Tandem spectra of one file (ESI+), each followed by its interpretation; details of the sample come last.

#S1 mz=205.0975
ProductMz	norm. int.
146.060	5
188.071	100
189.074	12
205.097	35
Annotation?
The ion is C11H13N2O2+. Class: Indoles and derivatives. Confidence 0.98. RT 70 s.
Peak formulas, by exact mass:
- m/z 205.097 C11H13N2O2+ precursor
- m/z 188.071 C11H10NO2+ loss of NH3
- m/z 146.060 C9H8NO+ loss of C2H5NO

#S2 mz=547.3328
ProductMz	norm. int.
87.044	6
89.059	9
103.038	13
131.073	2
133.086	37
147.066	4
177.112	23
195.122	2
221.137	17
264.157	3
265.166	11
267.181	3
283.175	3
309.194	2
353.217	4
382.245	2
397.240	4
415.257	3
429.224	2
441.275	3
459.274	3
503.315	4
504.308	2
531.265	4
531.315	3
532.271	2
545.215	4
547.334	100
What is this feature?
The ion is C24H51O13+. Class: Organooxygen compounds. Confidence 0.95. RT 173 s.
Peak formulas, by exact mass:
- m/z 547.334 C24H51O13+ precursor
- m/z 415.257 C18H39O10+
- m/z 397.240 C18H37O9+
- m/z 353.217 C16H33O8+
- m/z 309.194 C14H29O7+
- m/z 283.175 C12H27O7+
- m/z 267.181 C12H27O6+
- m/z 265.166 C12H25O6+
- m/z 221.137 C10H21O5+
- m/z 195.122 C8H19O5+
- m/z 177.112 C8H17O4+
- m/z 147.066 C6H11O4+
- m/z 133.086 C6H13O3+
- m/z 103.038 C4H7O3+
- m/z 89.059 C4H9O2+
- m/z 87.044 C4H7O2+

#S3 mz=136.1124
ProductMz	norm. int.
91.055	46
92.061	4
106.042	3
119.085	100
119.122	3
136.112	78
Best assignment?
The ion is C9H14N+. Class: Benzene and substituted derivatives. Confidence 1.00. RT 99 s.
Peak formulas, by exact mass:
- m/z 136.112 C9H14N+ precursor
- m/z 119.085 C9H11+ loss of NH3
- m/z 91.055 C7H7+ loss of C2H7N

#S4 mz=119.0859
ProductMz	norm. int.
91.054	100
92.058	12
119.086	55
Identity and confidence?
The ion is C9H11+. Confidence 1.00. RT 118 s.
Peak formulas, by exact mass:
- m/z 119.086 C9H11+ precursor
- m/z 91.054 C7H7+ loss of C2H4

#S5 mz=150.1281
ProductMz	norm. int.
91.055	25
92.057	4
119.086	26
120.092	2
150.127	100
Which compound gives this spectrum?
The ion is C10H16N+. Confidence 1.00. RT 113 s.
Peak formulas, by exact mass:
- m/z 150.127 C10H16N+ precursor
- m/z 119.086 C9H11+ loss of CH5N
- m/z 91.055 C7H7+ loss of C3H9N

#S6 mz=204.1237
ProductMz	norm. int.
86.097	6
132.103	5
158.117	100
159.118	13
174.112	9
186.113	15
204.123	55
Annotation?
The ion is C9H18NO4+. Class: Carboxylic acids and derivatives. Confidence 0.92. RT 158 s.
Peak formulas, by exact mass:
- m/z 204.123 C9H18NO4+ precursor
- m/z 186.113 C9H16NO3+ loss of H2O
- m/z 174.112 C8H16NO3+ loss of CH2O
- m/z 158.117 C8H16NO2+ loss of CH2O2
- m/z 132.103 C6H14NO2+ loss of C3H4O2
- m/z 86.097 C5H12N+

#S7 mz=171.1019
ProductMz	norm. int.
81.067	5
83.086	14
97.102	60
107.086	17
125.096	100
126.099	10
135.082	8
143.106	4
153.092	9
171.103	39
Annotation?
The ion is C9H15O3+. Possibly formed in the source. Confidence 0.98. RT 188 s.
Peak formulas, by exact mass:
- m/z 171.103 C9H15O3+ precursor
- m/z 153.092 C9H13O2+ loss of H2O
- m/z 135.082 C9H11O+ loss of 2 H2O
- m/z 125.096 C8H13O+ loss of CH2O2
- m/z 107.086 C8H11+ loss of CH2O2 + H2O
- m/z 97.102 C7H13+ loss of C2H2O3
- m/z 83.086 C6H11+ loss of C3H4O3

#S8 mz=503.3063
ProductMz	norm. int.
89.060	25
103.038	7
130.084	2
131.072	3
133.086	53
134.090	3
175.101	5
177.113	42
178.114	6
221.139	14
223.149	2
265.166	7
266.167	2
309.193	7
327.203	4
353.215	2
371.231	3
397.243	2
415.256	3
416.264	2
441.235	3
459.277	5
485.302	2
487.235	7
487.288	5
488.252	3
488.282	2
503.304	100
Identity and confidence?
Level 3: C22H46O12 | [M+H]+ | undecaethylene glycol or isomer | OCCOCCOCCOCCOCCOCCOCCOCCOCCOCCOCCO. Class: Organic oxygen compounds / Organooxygen compounds. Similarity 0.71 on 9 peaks. RT 167 s.
Peak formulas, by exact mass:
- m/z 503.304 C22H47O12+ precursor
- m/z 327.203 C14H31O8+
- m/z 265.166 C12H25O6+
- m/z 221.139 C10H21O5+
- m/z 177.113 C8H17O4+
- m/z 133.086 C6H13O3+
- m/z 131.072 C6H11O3+
- m/z 89.060 C4H9O2+

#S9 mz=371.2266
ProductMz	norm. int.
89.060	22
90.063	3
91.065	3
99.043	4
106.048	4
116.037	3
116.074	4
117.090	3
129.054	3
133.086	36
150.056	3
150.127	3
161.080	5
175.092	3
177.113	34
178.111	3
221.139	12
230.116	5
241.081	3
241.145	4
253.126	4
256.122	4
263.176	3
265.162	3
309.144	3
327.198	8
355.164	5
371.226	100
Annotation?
The ion is C16H35O9+. Confidence 0.95. RT 146 s.
Peak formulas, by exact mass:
- m/z 371.226 C16H35O9+ precursor
- m/z 327.198 C14H31O8+ loss of C2H4O
- m/z 265.162 C12H25O6+
- m/z 253.126 C10H21O7+
- m/z 241.145 C13H21O4+
- m/z 221.139 C10H21O5+
- m/z 177.113 C8H17O4+
- m/z 161.080 C7H13O4+
- m/z 133.086 C6H13O3+
- m/z 129.054 C6H9O3+
- m/z 117.090 C6H13O2+
- m/z 99.043 C5H7O2+
- m/z 89.060 C4H9O2+

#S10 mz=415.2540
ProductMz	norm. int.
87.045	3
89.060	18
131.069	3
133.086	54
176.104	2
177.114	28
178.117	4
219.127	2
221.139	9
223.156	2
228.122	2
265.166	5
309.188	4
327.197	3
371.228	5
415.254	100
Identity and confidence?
Neutral formula C18H38O10 ([M+H]+); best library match Nonaethylene glycol, SMILES OCCOCCOCCOCCOCCOCCOCCOCCOCCO. Compound class: Organic oxygen compounds / Organooxygen compounds. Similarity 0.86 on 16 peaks. RT 156 s.
Peak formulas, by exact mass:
- m/z 415.254 C18H39O10+ precursor
- m/z 371.228 C16H35O9+ loss of C2H4O
- m/z 309.188 C14H29O7+ (*CCOCCOCCOCCOCCOCCOCCO)
- m/z 265.166 C12H25O6+ (*CCOCCOCCOCCOCCOCCO)
- m/z 223.156 C10H23O5+ (*CCOCCOCCOCCOCCO)
- m/z 221.139 C10H21O5+ (*CCOCCOCCOCCOCCO)
- m/z 177.114 C8H17O4+ (*CCOCCOCCOCCO)
- m/z 133.086 C6H13O3+ (*CCOCCOCCO)
- m/z 131.069 C6H11O3+
- m/z 89.060 C4H9O2+ (*CCOCCO)
- m/z 87.045 C4H7O2+

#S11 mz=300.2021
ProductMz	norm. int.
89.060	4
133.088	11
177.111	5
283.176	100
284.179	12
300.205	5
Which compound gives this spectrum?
Hexaethylene glycol, OCCOCCOCCOCCOCCOCCO; C12H26O7, [M+NH4]+. No standard was run. Class: Organooxygen compounds. Confidence 0.96. RT 127 s.
Peak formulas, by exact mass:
- m/z 300.205 C12H30NO7+ precursor
- m/z 283.176 C12H27O7+ loss of NH3
- m/z 133.088 C6H13O3+ (*CCOCCOCCO)
- m/z 89.060 C4H9O2+ (*CCOCCO)
Ranked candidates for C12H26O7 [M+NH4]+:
- Hexaethylene glycol, OCCOCCOCCOCCOCCOCCO: 96%
- other: 4%

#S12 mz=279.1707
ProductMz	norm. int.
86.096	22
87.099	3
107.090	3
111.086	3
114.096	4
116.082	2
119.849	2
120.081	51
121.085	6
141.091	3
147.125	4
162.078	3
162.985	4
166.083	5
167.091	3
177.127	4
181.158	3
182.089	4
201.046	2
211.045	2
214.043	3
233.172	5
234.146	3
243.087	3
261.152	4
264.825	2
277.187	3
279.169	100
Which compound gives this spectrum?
C15H23N2O3+; most likely C15H22N2O3 as [M+H]+. No structure assigned. Class: Carboxylic acids and derivatives. Confidence 0.98. RT 160 s.
Peak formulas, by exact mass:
- m/z 279.169 C15H23N2O3+ precursor
- m/z 234.146 C14H20NO2+ loss of CH3NO
- m/z 181.158 C12H21O+ loss of C3H2N2O2
- m/z 177.127 C12H17O+
- m/z 141.091 C8H13O2+
- m/z 120.081 C8H10N+
- m/z 86.096 C5H12N+
Ranked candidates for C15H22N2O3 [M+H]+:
- H-Leu-Phe-OH, CC(C)CC(N)C(=O)NC(Cc1ccccc1)C(=O)O: 20%
- H-Ile-Phe, CCC(C)C(N)C(=O)NC(Cc1ccccc1)C(=O)O: 9%
- other: 71%

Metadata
Sample origin: Homo sapiens
Instrument: maXis
Preparation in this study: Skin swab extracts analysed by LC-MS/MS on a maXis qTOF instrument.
Material: skin swab extract
Project: skin swabs
Tags: skin swabs, lesions
